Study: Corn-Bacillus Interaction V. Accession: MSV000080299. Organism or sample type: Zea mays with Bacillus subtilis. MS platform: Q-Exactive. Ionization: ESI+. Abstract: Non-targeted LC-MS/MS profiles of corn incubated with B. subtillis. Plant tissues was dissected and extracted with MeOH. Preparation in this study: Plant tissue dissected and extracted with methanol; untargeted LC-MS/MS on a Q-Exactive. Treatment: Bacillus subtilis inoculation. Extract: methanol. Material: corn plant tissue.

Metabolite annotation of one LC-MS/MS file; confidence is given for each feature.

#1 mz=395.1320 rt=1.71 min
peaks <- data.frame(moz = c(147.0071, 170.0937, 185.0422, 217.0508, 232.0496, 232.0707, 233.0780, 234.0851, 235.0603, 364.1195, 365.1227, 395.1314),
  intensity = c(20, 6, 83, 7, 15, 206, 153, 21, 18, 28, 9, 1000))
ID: Syringin, C17H24O9, [M+Na]+, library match (level 2). SMILES COc1cc(C=CCO)cc(OC)c1OC1OC(CO)C(O)C(O)C1O A positional isomer or stereoisomer could give the same spectrum.
Fragment ions: 395.1314: C17H24NaO9+ precursor | 233.0780: C11H14NaO4+ | 232.0707: C11H13NaO4+• | 185.0422: C6H10NaO5+

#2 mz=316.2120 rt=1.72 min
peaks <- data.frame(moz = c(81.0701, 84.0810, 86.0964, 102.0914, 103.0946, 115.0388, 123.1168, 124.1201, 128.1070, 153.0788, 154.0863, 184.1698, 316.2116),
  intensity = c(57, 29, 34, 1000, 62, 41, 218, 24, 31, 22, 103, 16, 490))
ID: C16H30NO5+; most likely C16H29NO5 as [M+H]+. No structure assigned. Confidence 0.91.
Fragment ions: 316.2116: C16H30NO5+ precursor | 154.0863: C8H12NO2+ | 123.1168: C9H15+ | 115.0388: C5H7O3+ | 102.0914: C5H12NO+ | 81.0701: C6H9+
Structure candidates for C16H29NO5 [M+H]+, most likely first: 0.11 COC(=O)CCC(=O)OCCN1C(C)(C)CC(O)CC1(C)C | 0.03 CC1(C)CC(OC(=O)CCCC(=O)O)CC(C)(C)N1CCO (in silico) | 0.03 COC(=O)CCC(=O)OC1CC(C)(C)N(CCO)C(C)(C)C1 (in silico) | 0.83 something else

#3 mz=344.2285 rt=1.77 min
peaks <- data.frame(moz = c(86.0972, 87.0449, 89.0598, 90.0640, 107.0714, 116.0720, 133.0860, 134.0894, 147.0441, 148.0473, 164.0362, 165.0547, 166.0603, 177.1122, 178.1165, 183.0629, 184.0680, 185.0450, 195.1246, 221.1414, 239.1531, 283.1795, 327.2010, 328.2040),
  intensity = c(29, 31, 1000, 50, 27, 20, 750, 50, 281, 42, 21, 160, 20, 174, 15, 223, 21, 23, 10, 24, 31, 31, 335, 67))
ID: [M+NH4]+ of C14H30O8: heptaethylene glycol, OCCOCCOCCOCCOCCOCCOCCO. Confidence 0.93.
Fragment ions: 327.2010: C14H31O8+ | 177.1122: C8H17O4+ from *CCOCCOCCOCCO | 165.0547: C9H9O3+ | 147.0441: C9H7O2+ | 133.0860: C6H13O3+ from *CCOCCOCCO | 89.0598: C4H9O2+ from *CCOCCO
Structure candidates for C14H30O8 [M+NH4]+, most likely first: 0.93 heptaethylene glycol, OCCOCCOCCOCCOCCOCCOCCO | 0.07 something else

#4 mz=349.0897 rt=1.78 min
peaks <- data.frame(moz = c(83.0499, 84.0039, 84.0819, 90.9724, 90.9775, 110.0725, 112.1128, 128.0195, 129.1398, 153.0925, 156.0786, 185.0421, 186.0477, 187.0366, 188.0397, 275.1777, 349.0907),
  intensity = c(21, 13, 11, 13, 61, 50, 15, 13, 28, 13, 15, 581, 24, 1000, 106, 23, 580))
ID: C15H18NaO8+; most likely C15H18O8 as [M+Na]+. No structure assigned. Confidence 0.96.
Fragment ions: 349.0907: C15H18NaO8+ precursor | 187.0366: C9H8NaO3+ | 185.0421: C6H10NaO5+
Structure candidates for C15H18O8 [M+Na]+, most likely first: 0.08 O=C(C=Cc1ccccc1O)OC1OC(CO)C(O)C(O)C1O | 0.05 O=C(O)C=Cc1ccccc1OC1OC(CO)C(O)C(O)C1O | 0.05 O=C(O)C=Cc1ccc(OC2OC(CO)C(O)C(O)C2O)cc1 | 0.05 Coumaroyl Hexoside, O=C(C=Cc1ccc(O)cc1)OC1OC(CO)C(O)C(O)C1O | 0.77 something else

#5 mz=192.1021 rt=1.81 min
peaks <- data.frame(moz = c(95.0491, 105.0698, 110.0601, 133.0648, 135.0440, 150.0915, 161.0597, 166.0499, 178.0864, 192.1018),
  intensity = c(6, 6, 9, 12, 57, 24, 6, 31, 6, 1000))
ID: Composition C11H14NO2+; not identified further. Confidence 0.95.
Fragment ions: 192.1018: C11H14NO2+ precursor | 178.0864: C10H12NO2+ | 161.0597: C10H9O2+ | 150.0915: C9H12NO+ | 135.0440: C8H7O2+ | 133.0648: C9H9O+ | 110.0601: C6H8NO+ | 105.0698: C8H9+ | 95.0491: C6H7O+

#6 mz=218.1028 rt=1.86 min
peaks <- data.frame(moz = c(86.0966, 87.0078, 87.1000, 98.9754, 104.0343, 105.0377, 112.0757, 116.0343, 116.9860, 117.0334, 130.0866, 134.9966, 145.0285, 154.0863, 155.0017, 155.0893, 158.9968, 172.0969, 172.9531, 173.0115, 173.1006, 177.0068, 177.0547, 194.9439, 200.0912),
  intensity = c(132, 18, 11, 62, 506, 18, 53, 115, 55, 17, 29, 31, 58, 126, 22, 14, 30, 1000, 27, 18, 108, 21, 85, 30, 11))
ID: C9H16NO5+; most likely C9H15NO5 as [M+H]+. No structure assigned. Confidence 1.00.
Fragment ions: 172.0969: C8H14NO3+ | 154.0863: C8H12NO2+ | 116.0343: C4H6NO3+ | 112.0757: C6H10NO+ | 104.0343: C3H6NO3+ | 86.0966: C5H12N+

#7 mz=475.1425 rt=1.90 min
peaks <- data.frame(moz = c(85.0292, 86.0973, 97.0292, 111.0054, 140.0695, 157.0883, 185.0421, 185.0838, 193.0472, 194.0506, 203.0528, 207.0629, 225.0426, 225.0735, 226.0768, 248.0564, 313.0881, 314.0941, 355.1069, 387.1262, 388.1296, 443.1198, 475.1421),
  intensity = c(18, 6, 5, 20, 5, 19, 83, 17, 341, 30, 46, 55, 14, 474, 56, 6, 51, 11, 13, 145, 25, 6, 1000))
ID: C18H28NaO13+; most likely C18H28O13 as [M+Na]+. No structure assigned. Confidence 0.97.
Fragment ions: 475.1421: C18H28NaO13+ precursor | 387.1262: C15H24NaO10+ | 313.0881: C12H18NaO8+ | 225.0735: C9H14NaO5+ | 207.0629: C9H12NaO4+ | 203.0528: C6H12NaO6+ | 193.0472: C8H10NaO4+ | 185.0421: C6H10NaO5+ | 111.0054: C3H4NaO3+

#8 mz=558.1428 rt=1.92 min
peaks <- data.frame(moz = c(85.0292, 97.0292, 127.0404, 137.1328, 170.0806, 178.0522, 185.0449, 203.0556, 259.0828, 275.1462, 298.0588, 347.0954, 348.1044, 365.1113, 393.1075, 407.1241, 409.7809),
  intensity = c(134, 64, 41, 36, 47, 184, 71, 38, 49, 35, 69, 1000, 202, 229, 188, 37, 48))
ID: C21H29NNaO15+; most likely C21H29NO15 as [M+Na]+. No structure assigned. Confidence 0.92.
Fragment ions: 365.1113: C17H19NO8+• | 348.1044: C15H19NNaO7+ | 347.0954: C12H20NaO10+ | 185.0449: C8H9O5+ | 170.0806: C8H12NO3+ | 97.0292: C5H5O2+ | 85.0292: C4H5O2+
Structure candidates for C21H29NO15 [M+Na]+, most likely first: 0.07 COc1ccc2c(c1)OC(OC1OC(COC3OC(CO)C(O)C(O)C3O)C(O)C(O)C1O)C(=O)N2O (in silico) | 0.05 COc1ccc2c(c1)OC(OC1OC(CO)C(OC3OC(CO)C(O)C(O)C3O)C(O)C1O)C(=O)N2O (in silico) | 0.88 something else

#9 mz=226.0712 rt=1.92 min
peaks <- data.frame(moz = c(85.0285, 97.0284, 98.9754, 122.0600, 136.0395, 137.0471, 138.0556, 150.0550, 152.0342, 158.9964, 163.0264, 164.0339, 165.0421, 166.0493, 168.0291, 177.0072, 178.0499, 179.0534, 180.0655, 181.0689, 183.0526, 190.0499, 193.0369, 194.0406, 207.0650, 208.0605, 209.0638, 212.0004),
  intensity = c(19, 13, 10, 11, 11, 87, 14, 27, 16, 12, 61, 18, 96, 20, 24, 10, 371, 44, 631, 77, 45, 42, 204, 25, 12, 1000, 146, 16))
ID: C10H12NO5+; most likely C10H11NO5 as [M+H]+. No structure assigned. Confidence 0.98.
Fragment ions: 208.0605: C10H10NO4+ | 193.0369: C9H7NO4+• | 190.0499: C10H8NO3+ | 180.0655: C9H10NO3+ | 178.0499: C9H8NO3+
Structure candidates for C10H11NO5 [M+H]+, most likely first: 0.19 HM2BOA, COc1ccc2c(c1OC)OC(O)C(=O)N2 | 0.03 7-amino-3-hydroxy-4,6-dimethoxy-3H-2-benzofuran-1-one, COc1cc(OC)c2c(c1N)C(=O)OC2O | 0.78 something else

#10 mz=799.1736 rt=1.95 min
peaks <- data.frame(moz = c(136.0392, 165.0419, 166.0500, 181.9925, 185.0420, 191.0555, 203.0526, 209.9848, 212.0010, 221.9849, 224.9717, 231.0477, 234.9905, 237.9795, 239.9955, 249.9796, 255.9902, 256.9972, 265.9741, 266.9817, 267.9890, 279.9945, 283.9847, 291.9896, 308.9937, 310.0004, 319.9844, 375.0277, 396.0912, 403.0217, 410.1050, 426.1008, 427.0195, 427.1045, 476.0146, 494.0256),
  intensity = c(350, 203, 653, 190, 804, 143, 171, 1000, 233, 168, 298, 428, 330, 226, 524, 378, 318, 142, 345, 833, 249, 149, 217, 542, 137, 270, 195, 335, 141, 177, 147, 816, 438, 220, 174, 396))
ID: Not annotated.

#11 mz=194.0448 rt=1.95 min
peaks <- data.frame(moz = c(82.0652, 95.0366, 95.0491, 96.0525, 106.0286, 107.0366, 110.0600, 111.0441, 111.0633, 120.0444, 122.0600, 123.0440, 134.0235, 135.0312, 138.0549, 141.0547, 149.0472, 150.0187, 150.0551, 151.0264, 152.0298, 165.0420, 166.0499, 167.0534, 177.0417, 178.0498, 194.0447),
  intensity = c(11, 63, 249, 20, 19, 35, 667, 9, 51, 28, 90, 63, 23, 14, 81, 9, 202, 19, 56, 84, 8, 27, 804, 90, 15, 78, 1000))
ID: Composition C9H8NO4+; not identified further. May be an in-source fragment. Confidence 1.00.
Fragment ions: 194.0447: C9H8NO4+ precursor | 166.0499: C8H8NO3+ | 151.0264: C7H5NO3+• | 150.0551: C8H8NO2+ | 149.0472: C8H7NO2+• | 138.0549: C7H8NO2+ | 123.0440: C7H7O2+ | 122.0600: C7H8NO+ | 110.0600: C6H8NO+ | 95.0491: C6H7O+

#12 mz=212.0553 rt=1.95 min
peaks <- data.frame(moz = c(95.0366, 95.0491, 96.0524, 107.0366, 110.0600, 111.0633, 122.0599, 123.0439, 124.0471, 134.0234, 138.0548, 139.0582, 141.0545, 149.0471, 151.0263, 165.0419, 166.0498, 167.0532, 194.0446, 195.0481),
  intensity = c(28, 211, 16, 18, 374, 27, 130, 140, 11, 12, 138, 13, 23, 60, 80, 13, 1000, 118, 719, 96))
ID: Composition C9H10NO5+; not identified further. Confidence 1.00.
Fragment ions: 194.0446: C9H8NO4+ | 166.0498: C8H8NO3+ | 138.0548: C7H8NO2+ | 123.0439: C7H7O2+ | 122.0599: C7H8NO+ | 110.0600: C6H8NO+ | 95.0491: C6H7O+

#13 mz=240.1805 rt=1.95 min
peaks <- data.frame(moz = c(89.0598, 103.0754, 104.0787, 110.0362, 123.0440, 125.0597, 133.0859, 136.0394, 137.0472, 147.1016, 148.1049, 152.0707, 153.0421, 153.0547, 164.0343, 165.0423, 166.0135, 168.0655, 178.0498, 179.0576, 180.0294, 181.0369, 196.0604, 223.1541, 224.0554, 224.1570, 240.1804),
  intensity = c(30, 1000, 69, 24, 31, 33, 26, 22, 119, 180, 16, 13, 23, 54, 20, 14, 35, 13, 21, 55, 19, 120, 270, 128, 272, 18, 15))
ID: [M+NH4]+ of C10H22O5: Tetraglyme, COCCOCCOCCOCCOC. Confidence 0.98.
Fragment ions: 240.1804: C10H26NO5+ precursor | 223.1541: C10H23O5+ | 147.1016: C7H15O3+ from *CCOCCOCCOC | 103.0754: C5H11O2+ from *CCOCCOC
Structure candidates for C10H22O5 [M+NH4]+, most likely first: 0.98 Tetraglyme, COCCOCCOCCOCCOC | 0.02 something else

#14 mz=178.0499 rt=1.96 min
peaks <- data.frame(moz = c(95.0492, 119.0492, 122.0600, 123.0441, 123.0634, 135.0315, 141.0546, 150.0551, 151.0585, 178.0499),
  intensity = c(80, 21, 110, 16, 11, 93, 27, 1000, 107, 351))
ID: Composition C9H8NO3+; not identified further. Confidence 1.00.
Fragment ions: 178.0499: C9H8NO3+ precursor | 150.0551: C8H8NO2+ | 122.0600: C7H8NO+ | 95.0492: C6H7O+

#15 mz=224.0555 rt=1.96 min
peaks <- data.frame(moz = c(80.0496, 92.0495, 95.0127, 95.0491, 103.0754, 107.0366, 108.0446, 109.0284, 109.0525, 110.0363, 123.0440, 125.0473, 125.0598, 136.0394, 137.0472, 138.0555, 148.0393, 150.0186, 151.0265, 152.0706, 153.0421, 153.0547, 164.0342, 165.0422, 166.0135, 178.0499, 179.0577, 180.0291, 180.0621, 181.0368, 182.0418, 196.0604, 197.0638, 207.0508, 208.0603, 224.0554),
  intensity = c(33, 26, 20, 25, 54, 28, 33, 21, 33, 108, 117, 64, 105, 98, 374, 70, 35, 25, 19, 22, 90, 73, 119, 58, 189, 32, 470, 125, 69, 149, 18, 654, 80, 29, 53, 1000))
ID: Composition C10H10NO5+; not identified further. May be an in-source fragment. Confidence 1.00.
Fragment ions: 224.0554: C10H10NO5+ precursor | 196.0604: C9H10NO4+ | 181.0368: C8H7NO4+• | 180.0291: C8H6NO4+ | 179.0577: C9H9NO3+• | 178.0499: C9H8NO3+ | 166.0135: C7H4NO4+ | 164.0342: C8H6NO3+ | 153.0547: C8H9O3+ | 153.0421: C7H7NO3+• | 148.0393: C8H6NO2+ | 138.0555: C7H8NO2+ | 137.0472: C7H7NO2+• | 136.0394: C7H6NO2+ | 125.0598: C7H9O2+ | 123.0440: C7H7O2+ | 110.0363: C6H6O2+• | 108.0446: C6H6NO+ | 92.0495: C6H6N+ | 80.0496: C5H6N+

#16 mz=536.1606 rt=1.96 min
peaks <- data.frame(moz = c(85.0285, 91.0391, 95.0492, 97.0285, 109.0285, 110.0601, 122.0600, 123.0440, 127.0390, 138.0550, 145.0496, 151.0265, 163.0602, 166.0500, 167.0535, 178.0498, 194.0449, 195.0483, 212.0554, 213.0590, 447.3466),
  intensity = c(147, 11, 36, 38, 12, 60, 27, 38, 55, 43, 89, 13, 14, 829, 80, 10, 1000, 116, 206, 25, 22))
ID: Composition C21H30NO15+; not identified further. Confidence 1.00.
Fragment ions: 212.0554: C9H10NO5+ | 194.0449: C9H8NO4+ | 166.0500: C8H8NO3+ | 145.0496: C6H9O4+ | 138.0550: C7H8NO2+ | 127.0390: C6H7O3+ | 110.0601: C6H8NO+ | 85.0285: C4H5O2+

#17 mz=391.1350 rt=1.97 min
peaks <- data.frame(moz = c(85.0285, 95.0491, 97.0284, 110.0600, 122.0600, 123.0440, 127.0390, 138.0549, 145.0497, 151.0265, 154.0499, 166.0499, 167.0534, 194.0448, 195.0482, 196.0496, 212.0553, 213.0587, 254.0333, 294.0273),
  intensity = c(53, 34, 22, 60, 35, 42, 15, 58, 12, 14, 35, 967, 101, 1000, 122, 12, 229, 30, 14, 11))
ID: [M+NH4]+ of C15H19NO10: DIMBOA + O-Hex, COc1ccc2c(c1)OC(OC1OC(CO)C(O)C(O)C1O)C(=O)N2O, or an isomer much like it. Confidence 0.90.
Fragment ions: 212.0553: C9H10NO5+ | 194.0448: C9H8NO4+ | 166.0499: C8H8NO3+ | 138.0549: C7H8NO2+ | 123.0440: C7H7O2+ | 110.0600: C6H8NO+ | 85.0285: C4H5O2+
Structure candidates for C15H19NO10 [M+NH4]+, most likely first: 0.90 DIMBOA + O-Hex, COc1ccc2c(c1)OC(OC1OC(CO)C(O)C(O)C1O)C(=O)N2O | 0.10 something else

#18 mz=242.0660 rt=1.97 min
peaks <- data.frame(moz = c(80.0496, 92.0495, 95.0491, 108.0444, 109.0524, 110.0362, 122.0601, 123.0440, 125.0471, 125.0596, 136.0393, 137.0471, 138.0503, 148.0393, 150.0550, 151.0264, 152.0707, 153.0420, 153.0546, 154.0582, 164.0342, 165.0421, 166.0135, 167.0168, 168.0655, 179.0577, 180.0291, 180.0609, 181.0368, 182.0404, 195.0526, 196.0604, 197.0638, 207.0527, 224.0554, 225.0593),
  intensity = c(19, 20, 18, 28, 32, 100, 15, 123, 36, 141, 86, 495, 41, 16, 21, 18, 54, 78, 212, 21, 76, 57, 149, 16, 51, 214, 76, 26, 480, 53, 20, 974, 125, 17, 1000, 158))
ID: Composition C10H12NO6+; not identified further. Confidence 1.00.
Fragment ions: 224.0554: C10H10NO5+ | 196.0604: C9H10NO4+ | 181.0368: C8H7NO4+• | 180.0291: C8H6NO4+ | 179.0577: C9H9NO3+• | 168.0655: C8H10NO3+ | 166.0135: C7H4NO4+ | 164.0342: C8H6NO3+ | 153.0546: C8H9O3+ | 152.0707: C8H10NO2+ | 137.0471: C7H7NO2+• | 136.0393: C7H6NO2+ | 125.0596: C7H9O2+ | 123.0440: C7H7O2+
